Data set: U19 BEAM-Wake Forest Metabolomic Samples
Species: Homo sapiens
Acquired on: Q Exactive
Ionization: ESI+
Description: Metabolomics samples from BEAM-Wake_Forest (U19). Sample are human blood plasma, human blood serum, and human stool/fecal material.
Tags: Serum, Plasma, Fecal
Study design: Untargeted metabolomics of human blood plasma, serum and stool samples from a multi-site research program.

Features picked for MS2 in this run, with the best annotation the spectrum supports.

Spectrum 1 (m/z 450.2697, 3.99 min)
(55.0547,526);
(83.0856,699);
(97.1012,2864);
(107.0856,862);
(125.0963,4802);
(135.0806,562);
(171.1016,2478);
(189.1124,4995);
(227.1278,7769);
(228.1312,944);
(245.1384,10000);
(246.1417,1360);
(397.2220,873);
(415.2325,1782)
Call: Tentative composition C21H40NO9+.
Peak formulas, by exact mass: 415.2325 C21H35O8+; 397.2220 C21H33O7+; 245.1384 C12H21O5+; 227.1278 C12H19O4+; 189.1124 C9H17O4+; 171.1016 C9H15O3+; 135.0806 C9H11O+; 125.0963 C8H13O+; 107.0856 C8H11+; 97.1012 C7H13+; 83.0856 C6H11+; 55.0547 C4H7+

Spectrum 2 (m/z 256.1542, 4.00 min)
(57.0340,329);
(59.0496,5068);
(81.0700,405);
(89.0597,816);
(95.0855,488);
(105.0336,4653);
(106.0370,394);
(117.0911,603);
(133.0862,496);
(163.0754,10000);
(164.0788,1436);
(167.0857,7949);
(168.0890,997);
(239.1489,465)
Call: Ion C13H22NO4+, likely [M+NH4]+ of C13H18O4; structure open.
Peak formulas, by exact mass: 167.0857 C13H11+; 163.0754 C10H11O2+; 133.0862 C6H13O3+; 117.0911 C6H13O2+; 105.0336 C7H5O+; 95.0855 C7H11+; 89.0597 C4H9O2+; 81.0700 C6H9+; 59.0496 C3H7O+
Chance of each structure for C13H18O4 [M+NH4]+: 0.14 1-(2-hydroxypropoxy)propan-2-yl benzoate, CC(O)COCC(C)OC(=O)c1ccccc1; 0.09 1-(1-hydroxypropan-2-yloxy)propan-2-yl benzoate, CC(CO)OCC(C)OC(=O)c1ccccc1; 0.05 2-(2-hydroxypropoxy)propyl benzoate, CC(O)COC(C)COC(=O)c1ccccc1; 0.04 2-(1-hydroxypropan-2-yloxy)propyl benzoate, CC(CO)OC(C)COC(=O)c1ccccc1; 0.03 3-(3-hydroxypropoxy)propyl benzoate, O=C(OCCCOCCCO)c1ccccc1; 0.65 other

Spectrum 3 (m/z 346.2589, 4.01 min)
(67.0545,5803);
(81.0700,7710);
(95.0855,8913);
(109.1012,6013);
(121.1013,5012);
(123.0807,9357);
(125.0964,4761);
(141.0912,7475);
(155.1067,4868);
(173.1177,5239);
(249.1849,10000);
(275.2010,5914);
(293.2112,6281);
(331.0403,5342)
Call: Ion C18H36NO5+, likely [M+NH4]+ of C18H32O5; structure open.
Peak formulas, by exact mass: 293.2112 C18H29O3+; 275.2010 C18H27O2+; 249.1849 C16H25O2+; 173.1177 C9H17O3+; 155.1067 C9H15O2+; 141.0912 C8H13O2+; 125.0964 C8H13O+; 123.0807 C8H11O+; 121.1013 C9H13+; 109.1012 C8H13+; 95.0855 C7H11+; 81.0700 C6H9+; 67.0545 C5H7+

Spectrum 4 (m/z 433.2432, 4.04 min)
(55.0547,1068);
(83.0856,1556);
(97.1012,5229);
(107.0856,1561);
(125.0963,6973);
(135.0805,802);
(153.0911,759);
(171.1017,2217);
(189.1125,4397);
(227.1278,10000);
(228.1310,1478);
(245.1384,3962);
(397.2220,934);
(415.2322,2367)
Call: Tentative composition C21H37O9+.
Peak formulas, by exact mass: 415.2322 C21H35O8+; 397.2220 C21H33O7+; 245.1384 C12H21O5+; 227.1278 C12H19O4+; 189.1125 C9H17O4+; 171.1017 C9H15O3+; 153.0911 C9H13O2+; 135.0805 C9H11O+; 125.0963 C8H13O+; 107.0856 C8H11+; 97.1012 C7H13+; 83.0856 C6H11+; 55.0547 C4H7+

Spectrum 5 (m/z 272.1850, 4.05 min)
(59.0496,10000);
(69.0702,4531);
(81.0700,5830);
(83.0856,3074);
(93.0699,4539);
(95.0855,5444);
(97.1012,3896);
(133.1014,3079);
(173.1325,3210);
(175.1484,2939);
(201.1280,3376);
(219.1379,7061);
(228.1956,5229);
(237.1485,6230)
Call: Tentative composition C14H26NO4+.
Peak formulas, by exact mass: 237.1485 C14H21O3+; 228.1956 C13H26NO2+; 219.1379 C14H19O2+; 201.1280 C14H17O+; 175.1484 C13H19+; 173.1325 C13H17+; 133.1014 C10H13+; 97.1012 C7H13+; 95.0855 C7H11+; 93.0699 C7H9+; 83.0856 C6H11+; 81.0700 C6H9+; 69.0702 C5H9+; 59.0496 C3H7O+
